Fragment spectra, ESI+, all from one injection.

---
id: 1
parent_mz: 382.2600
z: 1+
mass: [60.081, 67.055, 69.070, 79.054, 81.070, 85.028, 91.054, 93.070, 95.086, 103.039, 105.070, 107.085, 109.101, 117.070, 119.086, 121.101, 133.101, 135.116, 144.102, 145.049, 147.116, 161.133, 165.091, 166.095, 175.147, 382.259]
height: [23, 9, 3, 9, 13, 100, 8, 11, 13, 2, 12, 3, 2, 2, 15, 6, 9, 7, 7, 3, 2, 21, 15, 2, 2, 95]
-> Fragments are those of a acylcarnitine. Mass fits CAR 14:3;O, C21H35NO5, as [M+H]+. Only the carbons, unsaturation and extra oxygens of the chain are known. Retention 4.4 min.
Peak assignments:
  382.259 precursor
  165.091 C10H13O2+
  161.133 C12H17+
  144.102 C7H14NO2+
  135.116 C10H15+
  133.101 C10H13+
  121.101 C9H13+
  119.086 C9H11+
  105.070 C8H9+
  95.086 C7H11+
  93.070 C7H9+
  91.054 C7H7+
  85.028 C4H5O2+
  81.070 C6H9+
  79.054 C6H7+
  67.055 C5H7+
  60.081 C3H10N+

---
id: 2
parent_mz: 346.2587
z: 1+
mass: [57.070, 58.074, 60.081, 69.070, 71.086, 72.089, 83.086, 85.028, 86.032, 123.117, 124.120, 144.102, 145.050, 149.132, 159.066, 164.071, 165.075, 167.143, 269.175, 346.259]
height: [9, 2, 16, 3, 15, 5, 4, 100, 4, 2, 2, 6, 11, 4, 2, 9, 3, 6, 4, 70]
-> Fragments are those of a acylcarnitine. Mass fits CAR 11:0;O, C18H35NO5, as [M+H]+. The places of the oxygens and of any double bond are not determined. Retention 4.2 min.
Peak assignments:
  346.259 precursor
  269.175 C15H25O4+ (loss of C3H11NO)
  167.143 C11H19O+
  164.071 C9H10NO2+
  145.050 C6H9O4+
  144.102 C7H14NO2+
  85.028 C4H5O2+
  83.086 C6H11+
  71.086 C5H11+
  60.081 C3H10N+
  57.070 C4H9+

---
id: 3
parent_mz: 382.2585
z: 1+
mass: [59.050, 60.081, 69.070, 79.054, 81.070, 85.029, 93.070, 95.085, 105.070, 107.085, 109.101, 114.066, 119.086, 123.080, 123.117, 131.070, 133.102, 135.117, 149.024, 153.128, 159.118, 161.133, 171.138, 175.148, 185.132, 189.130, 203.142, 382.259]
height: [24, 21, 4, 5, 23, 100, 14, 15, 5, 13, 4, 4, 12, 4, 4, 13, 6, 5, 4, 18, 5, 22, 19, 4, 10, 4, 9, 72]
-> acylcarnitine; CAR 14:3;O; C21H35NO5; [M+H]+. Retention 3.8 min.
Peak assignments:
  382.259 precursor
  203.142 C14H19O+
  185.132 C14H17+
  175.148 C13H19+
  171.138 C10H19O2+
  161.133 C12H17+
  159.118 C12H15+
  153.128 C10H17O+
  149.024 C8H5O3+
  135.117 C10H15+
  133.102 C10H13+
  131.070 C6H11O3+
  123.080 C8H11O+
  119.086 C9H11+
  109.101 C8H13+
  107.085 C8H11+
  105.070 C8H9+
  95.085 C7H11+
  93.070 C7H9+
  85.029 C4H5O2+
  81.070 C6H9+
  79.054 C6H7+
  60.081 C3H10N+
  59.050 C3H7O+

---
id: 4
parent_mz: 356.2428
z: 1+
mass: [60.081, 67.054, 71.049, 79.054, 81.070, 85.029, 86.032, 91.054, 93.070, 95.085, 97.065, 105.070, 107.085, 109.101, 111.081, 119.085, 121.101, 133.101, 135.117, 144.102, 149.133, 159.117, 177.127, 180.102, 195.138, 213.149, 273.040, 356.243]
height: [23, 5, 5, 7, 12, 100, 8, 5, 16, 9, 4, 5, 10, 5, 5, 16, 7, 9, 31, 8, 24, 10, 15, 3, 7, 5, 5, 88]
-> Level 3: CAR 12:2;O | C19H33NO5 | [M+H]+. The places of the oxygens and of any double bond are not determined. Retention 3.6 min.
Peak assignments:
  356.243 precursor
  213.149 C12H21O3+
  195.138 C12H19O2+
  177.127 C12H17O+
  159.117 C12H15+
  149.133 C11H17+
  144.102 C7H14NO2+
  135.117 C10H15+
  133.101 C10H13+
  121.101 C9H13+
  119.085 C9H11+
  111.081 C7H11O+
  109.101 C8H13+
  107.085 C8H11+
  105.070 C8H9+
  97.065 C6H9O+
  95.085 C7H11+
  93.070 C7H9+
  91.054 C7H7+
  85.029 C4H5O2+
  81.070 C6H9+
  79.054 C6H7+
  71.049 C4H7O+
  67.054 C5H7+
  60.081 C3H10N+

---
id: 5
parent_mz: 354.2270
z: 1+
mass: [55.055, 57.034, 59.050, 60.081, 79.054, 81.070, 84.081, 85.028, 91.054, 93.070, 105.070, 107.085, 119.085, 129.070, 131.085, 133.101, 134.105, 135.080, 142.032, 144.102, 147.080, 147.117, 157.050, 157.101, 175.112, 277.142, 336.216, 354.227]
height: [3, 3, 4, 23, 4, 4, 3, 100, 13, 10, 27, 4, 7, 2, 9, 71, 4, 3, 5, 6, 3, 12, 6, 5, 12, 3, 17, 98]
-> acylcarnitine; CAR 12:3;O; C19H31NO5; [M+H]+. Retention 3.0 min.
Peak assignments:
  354.227 precursor
  336.216 C19H30NO4+ (loss of H2O)
  175.112 C12H15O+
  157.101 C12H13+
  157.050 C7H9O4+
  147.117 C11H15+
  144.102 C7H14NO2+
  133.101 C10H13+
  131.085 C10H11+
  119.085 C9H11+
  105.070 C8H9+
  93.070 C7H9+
  91.054 C7H7+
  85.028 C4H5O2+
  79.054 C6H7+
  60.081 C3H10N+
  59.050 C3H7O+

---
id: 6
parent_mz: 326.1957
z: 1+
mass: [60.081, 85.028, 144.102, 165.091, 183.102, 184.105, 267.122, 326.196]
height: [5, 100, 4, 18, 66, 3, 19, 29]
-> [M+H]+ of CAR 10:3;O, C17H27NO5 (rule-based lipid annotation). Only the carbons, unsaturation and extra oxygens of the chain are known. Retention 4.0 min.
Peak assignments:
  326.196 precursor
  267.122 C14H19O5+ (loss of C3H9N)
  183.102 C10H15O3+
  165.091 C10H13O2+
  85.028 C4H5O2+
  60.081 C3H10N+

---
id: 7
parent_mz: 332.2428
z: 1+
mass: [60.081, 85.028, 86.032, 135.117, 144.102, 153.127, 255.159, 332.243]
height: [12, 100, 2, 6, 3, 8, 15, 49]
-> [M+H]+ of CAR 10:0;O, C17H33NO5 (rule-based lipid annotation). Retention 3.1 min.
Peak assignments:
  332.243 precursor
  255.159 C14H23O4+ (loss of C3H11NO)
  153.127 C10H17O+
  135.117 C10H15+
  85.028 C4H5O2+
  60.081 C3H10N+

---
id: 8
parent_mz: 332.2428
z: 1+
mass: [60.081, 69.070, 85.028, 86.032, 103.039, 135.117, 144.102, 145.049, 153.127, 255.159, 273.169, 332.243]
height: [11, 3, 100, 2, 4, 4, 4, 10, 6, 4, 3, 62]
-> Lipid: CAR 10:0;O (C17H33NO5, [M+H]+). Only the carbons, unsaturation and extra oxygens of the chain are known. Retention 3.9 min.
Peak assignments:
  332.243 precursor
  255.159 C14H23O4+ (loss of C3H11NO)
  153.127 C10H17O+
  145.049 C6H9O4+
  135.117 C10H15+
  103.039 C4H7O3+
  85.028 C4H5O2+
  60.081 C3H10N+

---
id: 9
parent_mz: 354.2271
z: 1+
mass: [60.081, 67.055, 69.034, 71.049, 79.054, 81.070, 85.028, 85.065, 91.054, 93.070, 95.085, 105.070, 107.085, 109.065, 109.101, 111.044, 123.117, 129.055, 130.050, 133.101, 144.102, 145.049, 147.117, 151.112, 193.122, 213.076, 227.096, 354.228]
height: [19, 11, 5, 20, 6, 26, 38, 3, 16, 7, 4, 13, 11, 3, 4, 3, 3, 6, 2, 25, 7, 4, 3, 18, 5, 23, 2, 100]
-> Level 3: CAR 12:3;O | C19H31NO5 | [M+H]+. Only the carbons, unsaturation and extra oxygens of the chain are known. Retention 3.8 min.
Peak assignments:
  354.228 precursor
  213.076 C10H13O5+
  193.122 C12H17O2+
  151.112 C10H15O+
  147.117 C11H15+
  145.049 C6H9O4+
  144.102 C7H14NO2+
  133.101 C10H13+
  130.050 C5H8NO3+
  129.055 C6H9O3+
  123.117 C9H15+
  111.044 C6H7O2+
  109.101 C8H13+
  109.065 C7H9O+
  107.085 C8H11+
  105.070 C8H9+
  95.085 C7H11+
  93.070 C7H9+
  91.054 C7H7+
  85.065 C5H9O+
  85.028 C4H5O2+
  81.070 C6H9+
  79.054 C6H7+
  71.049 C4H7O+
  69.034 C4H5O+
  67.055 C5H7+
  60.081 C3H10N+

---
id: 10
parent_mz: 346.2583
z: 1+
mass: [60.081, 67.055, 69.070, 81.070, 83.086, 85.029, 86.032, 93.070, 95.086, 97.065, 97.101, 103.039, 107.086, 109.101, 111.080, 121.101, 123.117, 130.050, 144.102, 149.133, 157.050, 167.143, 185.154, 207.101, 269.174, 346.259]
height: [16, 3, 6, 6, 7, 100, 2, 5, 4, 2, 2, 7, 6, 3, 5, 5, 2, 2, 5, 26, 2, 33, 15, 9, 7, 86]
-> CAR 11:0;O, C18H35NO5, [M+H]+; acylcarnitine by its class-specific fragments. Only the carbons, unsaturation and extra oxygens of the chain are known. Retention 3.7 min.
Peak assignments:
  346.259 precursor
  269.174 C15H25O4+ (loss of C3H11NO)
  185.154 C11H21O2+
  167.143 C11H19O+
  149.133 C11H17+
  144.102 C7H14NO2+
  121.101 C9H13+
  111.080 C7H11O+
  107.086 C8H11+
  103.039 C4H7O3+
  93.070 C7H9+
  85.029 C4H5O2+
  83.086 C6H11+
  81.070 C6H9+
  69.070 C5H9+
  60.081 C3H10N+

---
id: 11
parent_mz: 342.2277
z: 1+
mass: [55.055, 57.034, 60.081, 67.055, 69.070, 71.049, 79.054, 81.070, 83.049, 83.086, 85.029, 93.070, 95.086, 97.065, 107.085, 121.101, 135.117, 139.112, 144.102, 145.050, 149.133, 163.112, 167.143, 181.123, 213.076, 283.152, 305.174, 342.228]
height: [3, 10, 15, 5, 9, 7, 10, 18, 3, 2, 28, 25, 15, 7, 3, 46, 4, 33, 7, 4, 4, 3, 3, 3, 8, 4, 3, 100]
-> Lipid: CAR 11:2;O (C18H31NO5, [M+H]+). The places of the oxygens and of any double bond are not determined. Retention 3.7 min.
Peak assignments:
  342.228 precursor
  213.076 C10H13O5+
  181.123 C11H17O2+
  167.143 C11H19O+
  163.112 C11H15O+
  149.133 C11H17+
  145.050 C6H9O4+
  144.102 C7H14NO2+
  139.112 C9H15O+
  135.117 C10H15+
  121.101 C9H13+
  107.085 C8H11+
  97.065 C6H9O+
  95.086 C7H11+
  93.070 C7H9+
  85.029 C4H5O2+
  83.086 C6H11+
  83.049 C5H7O+
  81.070 C6H9+
  79.054 C6H7+
  71.049 C4H7O+
  69.070 C5H9+
  67.055 C5H7+
  60.081 C3H10N+
  57.034 C3H5O+
  55.055 C4H7+

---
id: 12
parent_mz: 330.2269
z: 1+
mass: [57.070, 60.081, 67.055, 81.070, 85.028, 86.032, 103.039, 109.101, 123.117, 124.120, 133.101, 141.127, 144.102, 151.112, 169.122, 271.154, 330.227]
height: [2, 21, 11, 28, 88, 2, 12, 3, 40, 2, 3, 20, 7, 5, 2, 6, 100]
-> [M+H]+ of CAR 10:1;O, C17H31NO5 (rule-based lipid annotation). Retention 3.7 min.
Peak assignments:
  330.227 precursor
  271.154 C14H23O5+ (loss of C3H9N)
  151.112 C10H15O+
  144.102 C7H14NO2+
  141.127 C9H17O+
  123.117 C9H15+
  103.039 C4H7O3+
  85.028 C4H5O2+
  81.070 C6H9+
  67.055 C5H7+
  60.081 C3H10N+

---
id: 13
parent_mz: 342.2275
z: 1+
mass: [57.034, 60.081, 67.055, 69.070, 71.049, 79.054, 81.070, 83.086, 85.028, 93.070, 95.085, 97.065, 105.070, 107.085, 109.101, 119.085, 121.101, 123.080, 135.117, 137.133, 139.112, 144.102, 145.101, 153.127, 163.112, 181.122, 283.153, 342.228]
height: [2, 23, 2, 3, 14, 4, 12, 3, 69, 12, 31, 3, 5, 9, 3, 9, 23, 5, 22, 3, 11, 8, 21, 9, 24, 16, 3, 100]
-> CAR 11:2;O, C18H31NO5, [M+H]+; acylcarnitine by its class-specific fragments. Retention 3.1 min.
Peak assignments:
  342.228 precursor
  283.153 C15H23O5+ (loss of C3H9N)
  181.122 C11H17O2+
  163.112 C11H15O+
  153.127 C10H17O+
  145.101 C11H13+
  144.102 C7H14NO2+
  139.112 C9H15O+
  137.133 C10H17+
  135.117 C10H15+
  123.080 C8H11O+
  121.101 C9H13+
  119.085 C9H11+
  109.101 C8H13+
  107.085 C8H11+
  105.070 C8H9+
  97.065 C6H9O+
  95.085 C7H11+
  93.070 C7H9+
  85.028 C4H5O2+
  83.086 C6H11+
  81.070 C6H9+
  79.054 C6H7+
  71.049 C4H7O+
  60.081 C3H10N+

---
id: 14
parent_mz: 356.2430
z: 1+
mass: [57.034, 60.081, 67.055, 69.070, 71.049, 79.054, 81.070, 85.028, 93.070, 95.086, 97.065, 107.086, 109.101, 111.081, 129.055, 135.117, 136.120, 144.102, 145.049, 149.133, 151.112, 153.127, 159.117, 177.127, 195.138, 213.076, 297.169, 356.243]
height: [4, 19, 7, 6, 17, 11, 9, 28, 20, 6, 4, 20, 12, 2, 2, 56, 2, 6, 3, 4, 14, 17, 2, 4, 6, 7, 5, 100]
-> acylcarnitine; CAR 12:2;O; C19H33NO5; [M+H]+. Retention 4.1 min.
Peak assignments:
  356.243 precursor
  297.169 C16H25O5+ (loss of C3H9N)
  213.076 C10H13O5+
  195.138 C12H19O2+
  177.127 C12H17O+
  159.117 C12H15+
  153.127 C10H17O+
  151.112 C10H15O+
  149.133 C11H17+
  145.049 C6H9O4+
  144.102 C7H14NO2+
  135.117 C10H15+
  109.101 C8H13+
  107.086 C8H11+
  97.065 C6H9O+
  95.086 C7H11+
  93.070 C7H9+
  85.028 C4H5O2+
  81.070 C6H9+
  79.054 C6H7+
  71.049 C4H7O+
  69.070 C5H9+
  67.055 C5H7+
  60.081 C3H10N+
  57.034 C3H5O+

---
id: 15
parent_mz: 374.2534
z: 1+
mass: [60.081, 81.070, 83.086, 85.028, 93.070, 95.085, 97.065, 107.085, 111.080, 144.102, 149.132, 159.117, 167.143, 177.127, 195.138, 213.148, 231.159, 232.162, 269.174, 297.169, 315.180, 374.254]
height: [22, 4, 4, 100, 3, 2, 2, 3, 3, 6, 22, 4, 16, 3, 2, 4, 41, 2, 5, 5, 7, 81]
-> acylcarnitine; CAR 12:1;O2; C19H35NO6; [M+H]+. The places of the oxygens and of any double bond are not determined. Retention 3.8 min.
Peak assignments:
  374.254 precursor
  315.180 C16H27O6+ (loss of C3H9N)
  297.169 C16H25O5+ (loss of C3H11NO)
  269.174 C15H25O4+
  231.159 C12H23O4+
  167.143 C11H19O+
  149.132 C11H17+
  144.102 C7H14NO2+
  85.028 C4H5O2+
  60.081 C3H10N+

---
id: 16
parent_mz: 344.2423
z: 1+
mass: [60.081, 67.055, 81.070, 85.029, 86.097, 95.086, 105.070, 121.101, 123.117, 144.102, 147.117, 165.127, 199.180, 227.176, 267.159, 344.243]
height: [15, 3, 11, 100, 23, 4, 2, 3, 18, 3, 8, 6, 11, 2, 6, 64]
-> Level 3: CAR 11:1;O | C18H33NO5 | [M+H]+. The places of the oxygens and of any double bond are not determined. Retention 3.2 min.
Peak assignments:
  344.243 precursor
  267.159 C15H23O4+ (loss of C3H11NO)
  165.127 C11H17O+
  147.117 C11H15+
  123.117 C9H15+
  86.097 C5H12N+
  85.029 C4H5O2+
  81.070 C6H9+
  60.081 C3H10N+

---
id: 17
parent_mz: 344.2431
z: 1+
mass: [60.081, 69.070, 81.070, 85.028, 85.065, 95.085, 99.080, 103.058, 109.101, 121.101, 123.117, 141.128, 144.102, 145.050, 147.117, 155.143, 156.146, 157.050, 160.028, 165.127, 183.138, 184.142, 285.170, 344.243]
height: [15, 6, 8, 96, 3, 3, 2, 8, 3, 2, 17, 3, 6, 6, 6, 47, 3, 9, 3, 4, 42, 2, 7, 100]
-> Lipid: CAR 11:1;O (C18H33NO5, [M+H]+). Only the carbons, unsaturation and extra oxygens of the chain are known. Retention 3.8 min.
Peak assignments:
  344.243 precursor
  285.170 C15H25O5+ (loss of C3H9N)
  183.138 C11H19O2+
  165.127 C11H17O+
  157.050 C7H9O4+
  155.143 C10H19O+
  147.117 C11H15+
  145.050 C6H9O4+
  144.102 C7H14NO2+
  123.117 C9H15+
  85.028 C4H5O2+
  81.070 C6H9+
  69.070 C5H9+
  60.081 C3H10N+

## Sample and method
Sample origin: Homo sapiens
Mass spectrometer: Q Exactive
Preparation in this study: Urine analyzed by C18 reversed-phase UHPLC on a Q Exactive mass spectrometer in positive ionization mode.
Method: C18 RP-UHPLC positive mode, Q Exactive
Clinical group: type 1 diabetes
Material: urine
Title: SEED Grants - - Urine
MassIVE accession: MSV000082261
